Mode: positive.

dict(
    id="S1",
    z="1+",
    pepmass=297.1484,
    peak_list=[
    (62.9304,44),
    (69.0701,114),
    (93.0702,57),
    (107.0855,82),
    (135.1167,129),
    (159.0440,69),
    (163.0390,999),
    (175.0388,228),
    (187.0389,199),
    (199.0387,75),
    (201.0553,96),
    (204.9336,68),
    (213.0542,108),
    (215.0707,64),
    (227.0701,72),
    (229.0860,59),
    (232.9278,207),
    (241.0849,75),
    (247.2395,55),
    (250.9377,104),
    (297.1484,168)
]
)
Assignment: Composition C19H21O3+; not identified further. Likely class: Prenol lipids. Elutes at 705 s.
Peak formulas, by exact mass: 69.0701: C5H9+; 93.0702: C7H9+; 107.0855: C8H11+ (C11H10O3 lost); 135.1167: C10H15+ (C9H6O3 lost); 159.0440: C10H7O2+ (C9H14O lost); 163.0390: C9H7O3+ (C10H14 lost); 175.0388: C10H7O3+ (C9H14 lost); 187.0389: C11H7O3+ (C8H14 lost); 199.0387: C12H7O3+ (C7H14 lost); 201.0553: C12H9O3+ (C7H12 lost); 213.0542: C13H9O3+ (C6H12 lost); 215.0707: C13H11O3+ (C6H10 lost); 227.0701: C14H11O3+ (C5H10 lost); 229.0860: C14H13O3+ (C5H8 lost); 297.1484: precursor

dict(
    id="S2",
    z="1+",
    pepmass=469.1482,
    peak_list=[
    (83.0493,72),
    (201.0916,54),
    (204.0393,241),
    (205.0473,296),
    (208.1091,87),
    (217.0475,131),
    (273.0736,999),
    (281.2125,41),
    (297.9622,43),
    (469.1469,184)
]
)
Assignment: No confident match or formula. Elutes at 438 s.

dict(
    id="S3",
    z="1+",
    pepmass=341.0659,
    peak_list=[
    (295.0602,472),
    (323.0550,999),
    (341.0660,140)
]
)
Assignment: Likely formula C18H12O7 ([M+H]+, ion C18H13O7+). Likely class: Benzopyrans. Elutes at 482 s.
Possible structures for C18H12O7 [M+H]+ (probability): Austocystin I, COc1c2c(cc3oc4cccc(O)c4c(=O)c13)OC1OC=CC21O (0.07); O=C1C=C(O)Cc2c1c(O)c1c(O)c3c(cc1c2O)OC1OC=CC31 (0.05); COc1c2c(cc3c(=O)c4cccc(O)c4oc13)OC1OC=CC21O (0.04); not listed (0.84)
Peak formulas, by exact mass: 295.0602: C17H11O5+ (CH2O2 lost); 323.0550: C18H11O6+ (H2O lost); 341.0660: precursor

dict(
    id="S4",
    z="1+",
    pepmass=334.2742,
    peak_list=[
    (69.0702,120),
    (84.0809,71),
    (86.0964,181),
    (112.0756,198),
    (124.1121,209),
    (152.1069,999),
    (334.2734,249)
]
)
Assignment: Composition C21H36NO2+; not identified further. Elutes at 929 s.
Peak formulas, by exact mass: 69.0702: C5H9+; 84.0809: C5H10N+; 86.0964: C5H12N+; 112.0756: C6H10NO+; 124.1121: C8H14N+; 152.1069: C9H14NO+ (C12H22O lost); 334.2734: precursor

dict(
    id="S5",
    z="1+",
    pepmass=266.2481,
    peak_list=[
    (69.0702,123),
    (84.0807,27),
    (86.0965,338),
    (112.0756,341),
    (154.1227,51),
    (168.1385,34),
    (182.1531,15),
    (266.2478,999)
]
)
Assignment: Composition C17H32NO+; not identified further. Likely class: Piperidines. Elutes at 869 s.
Peak formulas, by exact mass: 69.0702: C5H9+ (C12H23NO lost); 84.0807: C5H10N+ (C12H22O lost); 86.0965: C5H12N+ (C12H20O lost); 112.0756: C6H10NO+ (C11H22 lost); 154.1227: C9H16NO+ (C8H16 lost); 168.1385: C10H18NO+ (C7H14 lost); 182.1531: C11H20NO+ (C6H12 lost); 266.2478: precursor

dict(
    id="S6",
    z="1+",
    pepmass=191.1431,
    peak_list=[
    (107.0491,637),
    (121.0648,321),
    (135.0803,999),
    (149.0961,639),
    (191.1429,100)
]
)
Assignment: Composition C13H19O+; not identified further. Elutes at 489 s.
Peak formulas, by exact mass: 107.0491: C7H7O+ (C6H12 lost); 121.0648: C8H9O+ (C5H10 lost); 135.0803: C9H11O+ (C4H8 lost); 149.0961: C10H13O+ (C3H6 lost); 191.1429: precursor

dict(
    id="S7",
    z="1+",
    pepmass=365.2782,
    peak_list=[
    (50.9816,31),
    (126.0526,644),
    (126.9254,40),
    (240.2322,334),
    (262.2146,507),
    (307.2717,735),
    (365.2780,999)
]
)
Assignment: Lauramidopropyl betaine, CCCCCCCCCCCC(=O)NCCC[N+](C)(C)CC(=O)[O-] or a close isomer (C19H38N2O3, [M+Na]+). Likely class: Carboxylic acids and derivatives. Elutes at 448 s.
Possible structures for C19H38N2O3 [M+Na]+ (probability): Lauramidopropyl betaine, CCCCCCCCCCCC(=O)NCCC[N+](C)(C)CC(=O)[O-] (0.94); not listed (0.06)
Peak formulas, by exact mass: 126.0526: C4H9NNaO2+; 240.2322: C15H30NO+ (C4H8NNaO2 lost); 262.2146: C15H29NNaO+ (C4H9NO2 lost); 307.2717: C17H36N2NaO+ (C2H2O2 lost); 365.2780: precursor

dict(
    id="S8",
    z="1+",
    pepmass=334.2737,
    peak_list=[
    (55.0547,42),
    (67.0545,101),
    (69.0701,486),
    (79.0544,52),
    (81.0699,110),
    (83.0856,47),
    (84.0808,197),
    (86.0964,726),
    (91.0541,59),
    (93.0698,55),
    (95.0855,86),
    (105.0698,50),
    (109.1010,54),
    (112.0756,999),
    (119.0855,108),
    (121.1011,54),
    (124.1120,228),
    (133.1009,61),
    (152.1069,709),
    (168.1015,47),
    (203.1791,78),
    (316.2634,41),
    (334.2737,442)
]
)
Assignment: Composition C21H36NO2+; not identified further. Elutes at 944 s.
Peak formulas, by exact mass: 55.0547: C4H7+; 67.0545: C5H7+; 69.0701: C5H9+; 79.0544: C6H7+; 81.0699: C6H9+; 83.0856: C6H11+; 84.0808: C5H10N+; 86.0964: C5H12N+; 91.0541: C7H7+; 93.0698: C7H9+; 95.0855: C7H11+; 105.0698: C8H9+; 109.1010: C8H13+; 112.0756: C6H10NO+; 119.0855: C9H11+; 121.1011: C9H13+; 124.1120: C8H14N+; 133.1009: C10H13+; 152.1069: C9H14NO+ (C12H22O lost); 168.1015: C9H14NO2+ (C12H22 lost); 203.1791: C15H23+ (C6H13NO2 lost); 316.2634: C21H34NO+ (H2O lost); 334.2737: precursor

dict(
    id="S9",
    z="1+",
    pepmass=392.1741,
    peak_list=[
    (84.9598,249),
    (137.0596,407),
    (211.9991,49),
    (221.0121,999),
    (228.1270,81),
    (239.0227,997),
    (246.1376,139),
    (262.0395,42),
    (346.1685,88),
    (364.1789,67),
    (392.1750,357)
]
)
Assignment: Unknown. Elutes at 589 s.

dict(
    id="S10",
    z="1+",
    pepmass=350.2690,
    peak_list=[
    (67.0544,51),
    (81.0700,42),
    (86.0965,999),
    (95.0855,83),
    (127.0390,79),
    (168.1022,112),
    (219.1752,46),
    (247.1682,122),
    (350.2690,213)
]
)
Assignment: Composition C21H36NO3+; not identified further. Elutes at 951 s.
Peak formulas, by exact mass: 67.0544: C5H7+; 81.0700: C6H9+; 86.0965: C5H12N+; 95.0855: C7H11+; 127.0390: C6H7O3+; 168.1022: C9H14NO2+ (C12H22O lost); 219.1752: C15H23O+ (C6H13NO2 lost); 247.1682: C16H23O2+ (C5H13NO lost); 350.2690: precursor

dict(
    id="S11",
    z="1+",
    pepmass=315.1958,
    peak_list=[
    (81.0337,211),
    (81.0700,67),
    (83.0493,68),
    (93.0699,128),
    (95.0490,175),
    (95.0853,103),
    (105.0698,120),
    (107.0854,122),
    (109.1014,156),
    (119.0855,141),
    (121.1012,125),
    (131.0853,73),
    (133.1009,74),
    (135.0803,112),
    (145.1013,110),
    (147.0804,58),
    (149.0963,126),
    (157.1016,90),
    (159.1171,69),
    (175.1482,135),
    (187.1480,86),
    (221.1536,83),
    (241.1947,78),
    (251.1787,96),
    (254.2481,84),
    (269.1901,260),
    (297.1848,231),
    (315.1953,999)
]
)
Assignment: Composition C20H27O3+; not identified further. Likely class: Prenol lipids. Elutes at 573 s.
Peak formulas, by exact mass: 81.0337: C5H5O+; 81.0700: C6H9+; 83.0493: C5H7O+; 93.0699: C7H9+; 95.0490: C6H7O+; 95.0853: C7H11+; 105.0698: C8H9+; 107.0854: C8H11+; 109.1014: C8H13+; 119.0855: C9H11+ (C11H16O3 lost); 121.1012: C9H13+ (C11H14O3 lost); 131.0853: C10H11+ (C10H16O3 lost); 133.1009: C10H13+ (C10H14O3 lost); 135.0803: C9H11O+ (C11H16O2 lost); 145.1013: C11H13+ (C9H14O3 lost); 147.0804: C10H11O+ (C10H16O2 lost); 149.0963: C10H13O+ (C10H14O2 lost); 157.1016: C12H13+ (C8H14O3 lost); 159.1171: C12H15+ (C8H12O3 lost); 175.1482: C13H19+ (C7H8O3 lost); 187.1480: C14H19+ (C6H8O3 lost); 221.1536: C14H21O2+ (C6H6O lost); 241.1947: C18H25+ (C2H2O3 lost); 251.1787: C19H23+ (CH2O2 + H2O lost); 269.1901: C19H25O+ (CH2O2 lost); 297.1848: C20H25O2+ (H2O lost); 315.1953: precursor

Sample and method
MS platform: Q Exactive
Preparation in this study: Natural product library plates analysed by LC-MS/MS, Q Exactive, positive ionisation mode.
Study design: A library of natural product samples arranged in multi-well plates was profiled by LC-MS/MS in positive mode on a Q Exactive for GNPS spectral library building. No treatment comparison is designed.
Run details: method: Q Exactive, positive mode; material: natural product library plate
Study: NIH NPAC ACONN Natural Products - Q-Exactive - Positive
Accession: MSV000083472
